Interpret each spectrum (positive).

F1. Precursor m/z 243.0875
[MZ 145.076 INT 23 (C9H9N2+ loss of C3H2N2O2), MZ 170.072 INT 20 (C10H8N3+ loss of C2H3NO2), MZ 172.087 INT 298 (C10H10N3+ loss of C2HNO2), MZ 174.103 INT 23, MZ 190.097 INT 12, MZ 198.066 INT 69 (C11H8N3O+ loss of CH3NO), MZ 200.082 INT 25 (C11H10N3O+ loss of HNCO), MZ 216.077 INT 240 (C11H10N3O2+ loss of HCN), MZ 218.092 INT 24, MZ 243.088 INT 999 (C12H11N4O2+ precursor)]
Result: [M+H]+, C12H10N4O2, Cc1cc2nc3nc(O)nc(O)c3nc2cc1C, lumichrome [level 2]. Belongs to Pteridines and derivatives. Retention time: 547 s.

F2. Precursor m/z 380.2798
[MZ 70.065 INT 101 (C4H8N+), MZ 79.054 INT 22 (C6H7+), MZ 81.070 INT 28 (C6H9+), MZ 84.081 INT 30 (C5H10N+), MZ 86.060 INT 19 (C4H8NO+), MZ 87.044 INT 27 (C4H7O2+), MZ 93.070 INT 36 (C7H9+), MZ 107.086 INT 15 (C8H11+), MZ 111.068 INT 22, MZ 126.128 INT 27 (C8H16N+), MZ 150.128 INT 29 (C10H16N+), MZ 152.143 INT 39 (C10H18N+), MZ 164.144 INT 19 (C11H18N+), MZ 180.138 INT 327 (C11H18NO+), MZ 294.242 INT 21 (C18H32NO2+ loss of C4H6O2), MZ 344.259 INT 30 (C22H34NO2+ loss of 2 H2O), MZ 362.268 INT 15 (C22H36NO3+ loss of H2O), MZ 380.280 INT 999 (C22H38NO4+ precursor)]
Result: The ion is C22H38NO4+. (p = 0.97). Retention time: 548 s.

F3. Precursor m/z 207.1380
[MZ 123.080 INT 45 (C8H11O+ loss of C5H8O), MZ 135.080 INT 45 (C9H11O+ loss of C4H8O), MZ 137.096 INT 128 (C9H13O+ loss of C4H6O), MZ 151.075 INT 209 (C9H11O2+ loss of C4H8), MZ 152.083 INT 122 (C9H12O2+•), MZ 153.091 INT 251 (C9H13O2+ loss of C4H6), MZ 165.091 INT 999 (C10H13O2+ loss of C3H6), MZ 192.114 INT 141 (C12H16O2+•), MZ 207.138 INT 777 (C13H19O2+ precursor)]
Result: Likely formula C13H18O2 ([M+H]+, ion C13H19O2+). (p = 0.72). Retention time: 548 s.
Candidates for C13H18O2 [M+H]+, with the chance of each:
  2,2,4,6,7-pentamethyl-3H-1-benzofuran-5-ol, Cc1c(C)c2c(c(C)c1O)CC(C)(C)O2: 0.08
  2,5,7,8-tetramethyl-3,4-dihydro-2H-chromen-6-ol, Cc1c(C)c2c(c(C)c1O)CCC(C)O2: 0.04
  none of these: 0.88

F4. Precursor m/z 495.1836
[MZ 121.065 INT 115 (C8H9O+), MZ 227.053 INT 52 (C8H12NaO6+), MZ 246.123 INT 655 (C13H19NaO3+•), MZ 247.130 INT 143 (C13H20NaO3+), MZ 250.179 INT 41, MZ 271.042 INT 48 (C9H12NaO8+), MZ 409.183 INT 44 (C19H30NaO8+ loss of C3H2O3), MZ 451.194 INT 255 (C21H32NaO9+ loss of CO2), MZ 495.184 INT 999 (C22H32NaO11+ precursor)]
Result: Likely formula C22H32O11 ([M+Na]+, ion C22H32NaO11+). (p = 0.95). Retention time: 548 s.

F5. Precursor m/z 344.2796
[MZ 81.070 INT 149 (C6H9+), MZ 93.070 INT 142 (C7H9+), MZ 95.086 INT 150 (C7H11+), MZ 97.101 INT 803 (C7H13+), MZ 109.101 INT 134 (C8H13+), MZ 119.086 INT 192 (C9H11+), MZ 129.127 INT 210 (C8H17O+), MZ 154.123 INT 106 (C9H16NO+), MZ 164.107 INT 111 (C10H14NO+), MZ 165.091 INT 129 (C10H13O2+), MZ 182.118 INT 500 (C10H16NO2+), MZ 198.149 INT 371 (C11H20NO2+), MZ 200.128 INT 230 (C10H18NO3+), MZ 277.216 INT 121 (C18H29O2+ loss of CH9NO2), MZ 294.242 INT 249 (C18H32NO2+ loss of CH6O2), MZ 295.226 INT 271 (C18H31O3+ loss of CH7NO), MZ 312.253 INT 756 (C18H34NO3+ loss of CH4O), MZ 344.280 INT 999 (C19H38NO4+ precursor)]
Result: The ion is C19H38NO4+. Likely class: Fatty Acyls. (p = 0.97). Retention time: 549 s.

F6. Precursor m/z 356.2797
[MZ 79.054 INT 134 (C6H7+), MZ 81.070 INT 243 (C6H9+), MZ 93.070 INT 131 (C7H9+), MZ 95.086 INT 670 (C7H11+), MZ 97.101 INT 140 (C7H13+), MZ 107.086 INT 264 (C8H11+), MZ 109.101 INT 171 (C8H13+), MZ 112.112 INT 372 (C7H14N+), MZ 124.112 INT 129 (C8H14N+), MZ 125.096 INT 119 (C8H13O+), MZ 142.123 INT 531 (C8H16NO+), MZ 154.123 INT 118 (C9H16NO+), MZ 182.118 INT 213 (C10H16NO2+), MZ 198.149 INT 128 (C11H20NO2+), MZ 292.227 INT 126 (C18H30NO2+ loss of C2H8O2), MZ 310.238 INT 304 (C18H32NO3+ loss of C2H6O), MZ 338.269 INT 188 (C20H36NO3+ loss of H2O), MZ 356.280 INT 999 (C20H38NO4+ precursor)]
Result: The ion is C20H38NO4+. (p = 0.99). Retention time: 550 s.

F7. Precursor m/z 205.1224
[MZ 105.070 INT 24 (C8H9+), MZ 107.085 INT 25 (C8H11+ loss of C5H6O2), MZ 119.086 INT 26 (C9H11+ loss of C4H6O2), MZ 121.101 INT 22 (C9H13+ loss of C4H4O2), MZ 131.086 INT 23 (C10H11+ loss of C3H6O2), MZ 135.080 INT 70 (C9H11O+ loss of C4H6O), MZ 136.088 INT 26, MZ 144.093 INT 24, MZ 149.096 INT 189 (C10H13O+ loss of C3H4O), MZ 159.117 INT 87 (C12H15+ loss of CH2O2), MZ 161.096 INT 43 (C11H13O+ loss of C2H4O), MZ 163.112 INT 32 (C11H15O+ loss of C2H2O), MZ 172.088 INT 57 (C12H12O+•), MZ 175.075 INT 56 (C11H11O2+ loss of C2H6), MZ 177.127 INT 94 (C12H17O+ loss of CO), MZ 187.112 INT 126 (C13H15O+ loss of H2O), MZ 190.099 INT 277 (C12H14O2+•), MZ 205.122 INT 999 (C13H17O2+ precursor)]
Result: The ion is C13H17O2+. (p = 1.00). Retention time: 551 s.

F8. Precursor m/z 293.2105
[MZ 79.054 INT 184 (C6H7+), MZ 81.034 INT 162 (C5H5O+), MZ 81.070 INT 231 (C6H9+), MZ 85.029 INT 125 (C4H5O2+), MZ 91.054 INT 160 (C7H7+), MZ 93.070 INT 193 (C7H9+), MZ 95.049 INT 211 (C6H7O+), MZ 95.086 INT 195 (C7H11+), MZ 105.070 INT 157 (C8H9+), MZ 107.086 INT 380 (C8H11+), MZ 119.086 INT 138 (C9H11+), MZ 121.101 INT 153 (C9H13+), MZ 133.101 INT 142 (C10H13+), MZ 147.044 INT 420 (C9H7O2+), MZ 149.096 INT 120 (C10H13O+), MZ 151.112 INT 999 (C10H15O+), MZ 275.200 INT 519 (C18H27O2+ loss of H2O), MZ 293.210 INT 733 (C18H29O3+ precursor)]
Result: The ion is C18H29O3+. (p = 1.00). Retention time: 551 s.

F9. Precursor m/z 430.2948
[MZ 79.054 INT 80 (C6H7+), MZ 81.070 INT 113 (C6H9+), MZ 91.054 INT 98 (C7H7+), MZ 93.070 INT 152 (C7H9+), MZ 95.049 INT 158 (C6H7O+), MZ 97.101 INT 70 (C7H13+), MZ 107.049 INT 57 (C7H7O+), MZ 107.085 INT 82 (C8H11+), MZ 119.085 INT 55 (C9H11+), MZ 121.065 INT 933 (C8H9O+), MZ 136.076 INT 98 (C8H10NO+), MZ 163.112 INT 53 (C11H15O+), MZ 172.133 INT 118 (C9H18NO2+), MZ 222.149 INT 53 (C13H20NO2+), MZ 310.237 INT 98 (C18H32NO3+), MZ 342.206 INT 84 (C21H28NO3+ loss of C5H12O), MZ 412.283 INT 163 (C26H38NO3+ loss of H2O), MZ 430.294 INT 999 (C26H40NO4+ precursor)]
Result: The ion is C26H40NO4+. (p = 0.99). Retention time: 552 s.

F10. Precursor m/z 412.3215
[MZ 70.065 INT 87 (C4H8N+), MZ 81.070 INT 24 (C6H9+), MZ 93.070 INT 27 (C7H9+), MZ 95.086 INT 33 (C7H11+), MZ 105.070 INT 24 (C8H9+), MZ 109.101 INT 21 (C8H13+), MZ 121.101 INT 18 (C9H13+), MZ 142.123 INT 19 (C8H16NO+), MZ 145.101 INT 23 (C11H13+), MZ 147.117 INT 18 (C11H15+), MZ 149.133 INT 40 (C11H17+), MZ 161.133 INT 142 (C12H17+), MZ 182.154 INT 391 (C11H20NO+), MZ 253.195 INT 28 (C19H25+), MZ 271.205 INT 145 (C19H27O+), MZ 298.165 INT 20, MZ 394.311 INT 24 (C27H40NO+ loss of H2O), MZ 412.320 INT 999 (C27H42NO2+ precursor)]
Result: The ion is C27H42NO2+. Likely class: Steroids and steroid derivatives. (p = 0.91). Retention time: 553 s.

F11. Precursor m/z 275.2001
[MZ 79.054 INT 112 (C6H7+), MZ 81.070 INT 137 (C6H9+), MZ 91.054 INT 242 (C7H7+), MZ 93.070 INT 119 (C7H9+), MZ 95.086 INT 105 (C7H11+), MZ 105.070 INT 430 (C8H9+), MZ 107.086 INT 130 (C8H11+), MZ 119.086 INT 309 (C9H11+), MZ 121.101 INT 77 (C9H13+), MZ 131.085 INT 115 (C10H11+), MZ 133.101 INT 348 (C10H13+), MZ 145.101 INT 171 (C11H13+), MZ 147.117 INT 282 (C11H15+), MZ 159.117 INT 101 (C12H15+), MZ 161.133 INT 70 (C12H17+), MZ 173.132 INT 69 (C13H17+), MZ 257.190 INT 111 (C18H25O+ loss of H2O), MZ 275.200 INT 999 (C18H27O2+ precursor)]
Result: The ion is C18H27O2+. Likely class: Fatty Acyls. (p = 1.00). Retention time: 554 s.

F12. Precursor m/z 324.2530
[MZ 79.054 INT 120 (C6H7+), MZ 81.070 INT 173 (C6H9+), MZ 91.054 INT 97 (C7H7+), MZ 93.070 INT 132 (C7H9+), MZ 95.086 INT 155 (C7H11+), MZ 97.101 INT 98 (C7H13+), MZ 105.070 INT 74 (C8H9+), MZ 107.086 INT 121 (C8H11+), MZ 109.101 INT 97 (C8H13+), MZ 119.086 INT 108 (C9H11+), MZ 121.101 INT 66 (C9H13+), MZ 125.096 INT 102 (C8H13O+), MZ 138.128 INT 65 (C9H16N+), MZ 148.047 INT 65, MZ 275.201 INT 80 (C18H27O2+ loss of CH7NO), MZ 292.227 INT 131 (C18H30NO2+ loss of CH4O), MZ 306.242 INT 164 (C19H32NO2+ loss of H2O), MZ 324.253 INT 999 (C19H34NO3+ precursor)]
Result: The ion is C19H34NO3+. (p = 0.99). Retention time: 555 s.

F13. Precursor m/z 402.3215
[MZ 72.045 INT 98 (C3H6NO+), MZ 81.070 INT 67 (C6H9+), MZ 88.076 INT 115 (C4H10NO+), MZ 95.085 INT 70 (C7H11+), MZ 97.101 INT 526 (C7H13+), MZ 109.101 INT 67 (C8H13+), MZ 143.143 INT 271 (C9H19O+), MZ 158.154 INT 861 (C9H20NO+), MZ 198.149 INT 381 (C11H20NO2+), MZ 208.133 INT 241 (C12H18NO2+), MZ 216.160 INT 86 (C11H22NO3+), MZ 226.144 INT 277, MZ 242.175 INT 119 (C13H24NO3+), MZ 244.154 INT 325 (C12H22NO4+), MZ 338.269 INT 203 (C20H36NO3+ loss of C2H8O2), MZ 356.280 INT 355 (C20H38NO4+ loss of C2H6O), MZ 384.311 INT 285 (C22H42NO4+ loss of H2O), MZ 402.321 INT 999 (C22H44NO5+ precursor)]
Result: Ion formula probably C22H44NO5+. (p = 0.50). Retention time: 557 s.

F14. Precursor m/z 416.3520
[MZ 70.065 INT 44 (C4H8N+), MZ 81.070 INT 27 (C6H9+), MZ 105.070 INT 29 (C8H9+), MZ 107.085 INT 39 (C8H11+), MZ 121.101 INT 31 (C9H13+), MZ 124.112 INT 28 (C8H14N+), MZ 126.128 INT 45 (C8H16N+), MZ 135.117 INT 26 (C10H15+), MZ 145.101 INT 28 (C11H13+), MZ 147.117 INT 52 (C11H15+), MZ 159.117 INT 46 (C12H15+), MZ 161.133 INT 237 (C12H17+), MZ 215.180 INT 50 (C16H23+), MZ 216.183 INT 56, MZ 255.211 INT 98 (C19H27+), MZ 273.221 INT 83 (C19H29O+), MZ 398.345 INT 112, MZ 416.355 INT 999 (C27H46NO2+ precursor)]
Result: C27H45NO2, seen as [M+H]+. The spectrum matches Tomatidine, OC1CCC2(C)C(CCC3C2CCC2(C)C3CC3OC4(CCC(C)CN4)C(C)C32)C1 (MSI level 2). Class: Steroids and steroid derivatives. Retention time: 558 s.

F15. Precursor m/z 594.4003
[MZ 81.070 INT 50 (C6H9+), MZ 85.029 INT 57 (C4H5O2+), MZ 95.085 INT 60 (C7H11+), MZ 97.028 INT 46 (C5H5O2+), MZ 105.070 INT 46 (C8H9+), MZ 107.086 INT 47 (C8H11+), MZ 140.107 INT 158 (C8H14NO+), MZ 145.101 INT 57 (C11H13+), MZ 147.117 INT 83 (C11H15+), MZ 152.057 INT 55, MZ 159.117 INT 49 (C12H15+), MZ 161.133 INT 158 (C12H17+), MZ 162.127 INT 153 (C11H16N+), MZ 173.133 INT 45 (C13H17+), MZ 255.210 INT 206 (C19H27+), MZ 435.274 INT 45 (C25H39O6+), MZ 576.390 INT 263 (C33H54NO7+ loss of H2O), MZ 594.401 INT 999 (C33H56NO8+ precursor)]
Result: Likely formula C33H55NO8 ([M+H]+, ion C33H56NO8+). Likely class: Steroids and steroid derivatives. (p = 0.95). Retention time: 558 s.

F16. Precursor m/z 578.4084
[MZ 70.065 INT 55 (C4H8N+), MZ 81.070 INT 40 (C6H9+), MZ 85.028 INT 53 (C4H5O2+), MZ 91.039 INT 55 (C3H7O3+), MZ 97.028 INT 41 (C5H5O2+), MZ 105.070 INT 43 (C8H9+), MZ 107.085 INT 39 (C8H11+), MZ 114.091 INT 35 (C6H12NO+), MZ 124.112 INT 34 (C8H14N+), MZ 126.128 INT 47 (C8H16N+), MZ 145.101 INT 45 (C11H13+), MZ 147.117 INT 75 (C11H15+), MZ 159.117 INT 51 (C12H15+), MZ 161.133 INT 174 (C12H17+), MZ 215.179 INT 34 (C16H23+), MZ 255.211 INT 125 (C19H27+), MZ 560.395 INT 97 (C33H54NO6+ loss of H2O), MZ 578.405 INT 999 (C33H56NO7+ precursor)]
Result: Likely formula C33H55NO7 ([M+H]+, ion C33H56NO7+). Likely class: Steroids and steroid derivatives. (p = 0.99). Retention time: 558 s.
Candidates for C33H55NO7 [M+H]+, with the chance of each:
  CC1CCC2(NC1)OC1CC3C4CCC5CC(OC6OC(CO)C(O)C(O)C6O)CCC5(C)C4CCC3(C)C1C2C: 0.46
  none of these: 0.54

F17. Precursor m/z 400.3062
[MZ 81.070 INT 41 (C6H9+), MZ 83.086 INT 70 (C6H11+), MZ 93.070 INT 141 (C7H9+), MZ 109.101 INT 58 (C8H13+), MZ 110.096 INT 98 (C7H12N+), MZ 111.080 INT 218 (C7H11O+), MZ 124.112 INT 96 (C8H14N+), MZ 128.107 INT 999 (C7H14NO+), MZ 144.138 INT 45 (C8H18NO+), MZ 152.107 INT 87 (C9H14NO+), MZ 200.201 INT 41 (C12H26NO+), MZ 238.180 INT 49 (C14H24NO2+), MZ 336.253 INT 122 (C20H34NO3+ loss of C2H8O2), MZ 354.265 INT 50 (C20H36NO4+ loss of C2H6O), MZ 382.295 INT 100 (C22H40NO4+ loss of H2O), MZ 400.304 INT 58 (C22H42NO5+ precursor)]
Result: Ion formula probably C22H42NO5+. (p = 0.50). Retention time: 559 s.

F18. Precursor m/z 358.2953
[MZ 71.049 INT 46 (C4H7O+), MZ 95.086 INT 199 (C7H11+), MZ 97.101 INT 55 (C7H13+), MZ 114.128 INT 79 (C7H16N+), MZ 128.143 INT 80 (C8H18N+), MZ 130.123 INT 999 (C7H16NO+), MZ 182.118 INT 48 (C10H16NO2+), MZ 312.253 INT 57 (C18H34NO3+ loss of C2H6O), MZ 340.285 INT 82 (C20H38NO3+ loss of H2O), MZ 358.295 INT 151 (C20H40NO4+ precursor)]
Result: The ion is C20H40NO4+. (p = 0.99). Retention time: 560 s.

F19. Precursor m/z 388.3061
[MZ 71.049 INT 50 (C4H7O+), MZ 95.086 INT 195 (C7H11+), MZ 112.112 INT 54 (C7H14N+), MZ 130.123 INT 999 (C7H16NO+), MZ 154.123 INT 192 (C9H16NO+), MZ 324.253 INT 67 (C19H34NO3+ loss of C2H8O2), MZ 338.269 INT 44 (C20H36NO3+ loss of CH6O2), MZ 345.152 INT 96, MZ 370.295 INT 108 (C21H40NO4+ loss of H2O)]
Result: Likely formula C21H41NO5 ([M+H]+, ion C21H42NO5+). Likely class: Fatty Acyls. (p = 0.90). Retention time: 561 s.

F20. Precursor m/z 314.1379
[MZ 93.070 INT 73 (C7H9+), MZ 117.033 INT 97 (C8H5O+), MZ 121.065 INT 467 (C8H9O+ from *CCc1ccc(O)cc1), MZ 145.028 INT 499 (C9H5O2+), MZ 177.055 INT 999 (C10H9O3+ feruloyl acylium), MZ 314.138 INT 192 (C18H20NO4+ precursor)]
Result: C18H19NO4, seen as [M+H]+. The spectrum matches feruloyltyramine, COc1cc(C=CC(=O)NCCc2ccc(O)cc2)ccc1O (MSI level 2). (Benzenoids / Phenols). Retention time: 562 s.

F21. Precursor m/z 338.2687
[MZ 79.054 INT 125 (C6H7+), MZ 81.070 INT 145 (C6H9+), MZ 91.054 INT 106 (C7H7+), MZ 93.070 INT 131 (C7H9+), MZ 95.086 INT 166 (C7H11+), MZ 97.101 INT 72 (C7H13+), MZ 105.070 INT 67 (C8H9+), MZ 107.086 INT 107 (C8H11+), MZ 109.101 INT 111 (C8H13+), MZ 119.086 INT 126 (C9H11+), MZ 125.096 INT 74 (C8H13O+), MZ 154.123 INT 95 (C9H16NO+), MZ 165.091 INT 71 (C10H13O2+), MZ 182.118 INT 79 (C10H16NO2+), MZ 228.159 INT 66 (C12H22NO3+), MZ 292.227 INT 144 (C18H30NO2+ loss of C2H6O), MZ 320.258 INT 276 (C20H34NO2+ loss of H2O), MZ 338.269 INT 999 (C20H36NO3+ precursor)]
Result: The ion is C20H36NO3+. (p = 1.00). Retention time: 563 s.

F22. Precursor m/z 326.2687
[MZ 79.054 INT 75 (C6H7+), MZ 81.070 INT 117 (C6H9+), MZ 93.070 INT 126 (C7H9+), MZ 95.086 INT 93 (C7H11+), MZ 97.101 INT 80 (C7H13+), MZ 107.086 INT 87 (C8H11+), MZ 109.101 INT 103 (C8H13+), MZ 119.086 INT 97 (C9H11+), MZ 121.101 INT 57 (C9H13+), MZ 125.096 INT 73 (C8H13O+), MZ 154.123 INT 81 (C9H16NO+), MZ 165.091 INT 65 (C10H13O2+), MZ 182.118 INT 98 (C10H16NO2+), MZ 214.144 INT 92 (C11H20NO3+), MZ 277.217 INT 78 (C18H29O2+ loss of CH7NO), MZ 294.242 INT 93 (C18H32NO2+ loss of CH4O), MZ 308.258 INT 277 (C19H34NO2+ loss of H2O), MZ 326.269 INT 999 (C19H36NO3+ precursor)]
Result: The ion is C19H36NO3+. (p = 1.00). Retention time: 563 s.

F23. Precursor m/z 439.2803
[MZ 79.054 INT 148 (C6H7+), MZ 81.070 INT 183 (C6H9+), MZ 84.045 INT 586 (C4H6NO+), MZ 93.070 INT 119 (C7H9+), MZ 95.049 INT 238 (C6H7O+), MZ 105.070 INT 99 (C8H9+), MZ 107.085 INT 130 (C8H11+), MZ 119.086 INT 89 (C9H11+), MZ 130.050 INT 999 (C5H8NO3+), MZ 147.076 INT 340 (C5H11N2O3+), MZ 149.096 INT 105 (C10H13O+), MZ 163.112 INT 88 (C11H15O+), MZ 223.133 INT 109 (C13H19O3+), MZ 275.200 INT 260 (C18H27O2+), MZ 310.237 INT 133 (C18H32NO3+), MZ 358.238 INT 227 (C22H32NO3+ loss of CH7NO3), MZ 376.249 INT 226 (C22H34NO4+ loss of CH5NO2), MZ 439.279 INT 473 (C23H39N2O6+ precursor)]
Result: Likely formula C23H38N2O6 ([M+H]+, ion C23H39N2O6+). Likely class: Carboxylic acids and derivatives. (p = 0.79). Retention time: 564 s.

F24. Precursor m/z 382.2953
[MZ 79.054 INT 125 (C6H7+), MZ 81.070 INT 151 (C6H9+), MZ 91.054 INT 116 (C7H7+), MZ 93.070 INT 111 (C7H9+), MZ 95.049 INT 132 (C6H7O+), MZ 95.086 INT 84 (C7H11+), MZ 97.101 INT 72 (C7H13+), MZ 105.070 INT 77 (C8H9+), MZ 107.086 INT 119 (C8H11+), MZ 109.101 INT 62 (C8H13+), MZ 119.086 INT 135 (C9H11+), MZ 125.096 INT 65 (C8H13O+), MZ 138.091 INT 155 (C8H12NO+), MZ 163.112 INT 60 (C11H15O+), MZ 275.200 INT 85, MZ 294.206 INT 128 (C17H28NO3+ loss of C5H12O), MZ 364.284 INT 276 (C22H38NO3+ loss of H2O), MZ 382.295 INT 999 (C22H40NO4+ precursor)]
Result: The ion is C22H40NO4+. (p = 0.99). Retention time: 564 s.

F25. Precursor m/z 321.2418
[MZ 79.054 INT 339 (C6H7+), MZ 81.070 INT 326 (C6H9+), MZ 91.054 INT 254 (C7H7+), MZ 93.070 INT 351 (C7H9+), MZ 95.049 INT 257 (C6H7O+), MZ 95.086 INT 300 (C7H11+), MZ 97.065 INT 313 (C6H9O+), MZ 105.070 INT 312 (C8H9+), MZ 107.086 INT 563 (C8H11+), MZ 119.086 INT 240 (C9H11+), MZ 121.101 INT 196 (C9H13+), MZ 125.096 INT 201 (C8H13O+), MZ 131.086 INT 220 (C10H11+), MZ 133.101 INT 276 (C10H13+), MZ 145.101 INT 248 (C11H13+), MZ 149.096 INT 291 (C10H13O+), MZ 151.112 INT 760 (C10H15O+), MZ 275.200 INT 999 (C18H27O2+ loss of C2H6O)]
Result: Likely formula C20H32O3 ([M+H]+, ion C20H33O3+). (p = 0.90). Retention time: 565 s.

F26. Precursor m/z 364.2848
[MZ 79.054 INT 20 (C6H7+), MZ 81.070 INT 77 (C6H9+), MZ 93.070 INT 21 (C7H9+), MZ 95.086 INT 63 (C7H11+), MZ 96.081 INT 17 (C6H10N+), MZ 98.060 INT 130 (C5H8NO+), MZ 99.068 INT 35, MZ 107.085 INT 21 (C8H11+), MZ 109.101 INT 51 (C8H13+), MZ 112.076 INT 21 (C6H10NO+), MZ 124.076 INT 136 (C7H10NO+), MZ 125.083 INT 18, MZ 138.091 INT 40 (C8H12NO+), MZ 255.183 INT 80, MZ 294.206 INT 25 (C17H28NO3+ loss of C5H10), MZ 318.242 INT 71 (C20H32NO2+ loss of C2H6O), MZ 336.254 INT 25 (C20H34NO3+ loss of C2H4), MZ 364.284 INT 999 (C22H38NO3+ precursor)]
Result: The ion is C22H38NO3+. (p = 0.99). Retention time: 565 s.

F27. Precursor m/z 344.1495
[MZ 117.033 INT 111 (C8H5O+), MZ 145.028 INT 495 (C9H5O2+), MZ 151.075 INT 66 (C9H11O2+), MZ 177.055 INT 999 (C10H9O3+)]
Result: C19H21NO5, seen as [M+H]+. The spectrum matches n-feruloyl-3-methoxytyramine, COc1cc(C=CC(O)=NCCc2ccc(O)c(OC)c2)ccc1O (MSI level 2). Belongs to Phenylpropanoids and polyketides / Cinnamic acids and derivatives. Retention time: 566 s.

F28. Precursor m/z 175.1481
[MZ 81.070 INT 61 (C6H9+ loss of C7H10), MZ 83.086 INT 24 (C6H11+ loss of C7H8), MZ 91.054 INT 46 (C7H7+ loss of C6H12), MZ 93.070 INT 25 (C7H9+ loss of C6H10), MZ 95.085 INT 69 (C7H11+ loss of C6H8), MZ 105.070 INT 136 (C8H9+ loss of C5H10), MZ 107.086 INT 39 (C8H11+ loss of C5H8), MZ 119.086 INT 588 (C9H11+ loss of C4H8), MZ 131.085 INT 25 (C10H11+ loss of C3H8), MZ 133.101 INT 603 (C10H13+ loss of C3H6), MZ 145.101 INT 35 (C11H13+ loss of C2H6), MZ 147.117 INT 140 (C11H15+ loss of C2H4), MZ 160.125 INT 34, MZ 175.148 INT 999 (C13H19+ precursor)]
Result: The ion is C13H19+. (p = 1.00). Retention time: 567 s.
Candidates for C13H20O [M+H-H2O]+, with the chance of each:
  2,5,5-trimethyl-1,3,6,7-tetrahydronaphthalen-2-ol, CC1(O)CC=C2C(=CCCC2(C)C)C1: 0.12
  CC1=CC2=CC(O)CC(C)(C)C2CC1 (in silico): 0.03
  none of these: 0.85

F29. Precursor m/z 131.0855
[MZ 71.930 INT 13, MZ 87.004 INT 18, MZ 88.004 INT 32, MZ 91.054 INT 310 (C7H7+ loss of C3H4), MZ 97.010 INT 32, MZ 103.054 INT 24 (C8H7+ loss of C2H4), MZ 115.054 INT 22 (C9H7+ loss of CH4), MZ 116.062 INT 100 (C9H8+•), MZ 125.961 INT 19, MZ 129.070 INT 86, MZ 131.086 INT 999 (C10H11+ precursor)]
Result: The ion is C10H11+. (p = 0.94). Retention time: 567 s.

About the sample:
Organism: Solanum lycopersicum
Instrument: Q Exactive
Extract: methanol-water (1:1)
Time: 1 days post planting
Material: Seedling
Method: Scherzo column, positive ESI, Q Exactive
Data set: Tomato Endophyte Positive Mode
Keywords: Tomato, Endophyte
Repository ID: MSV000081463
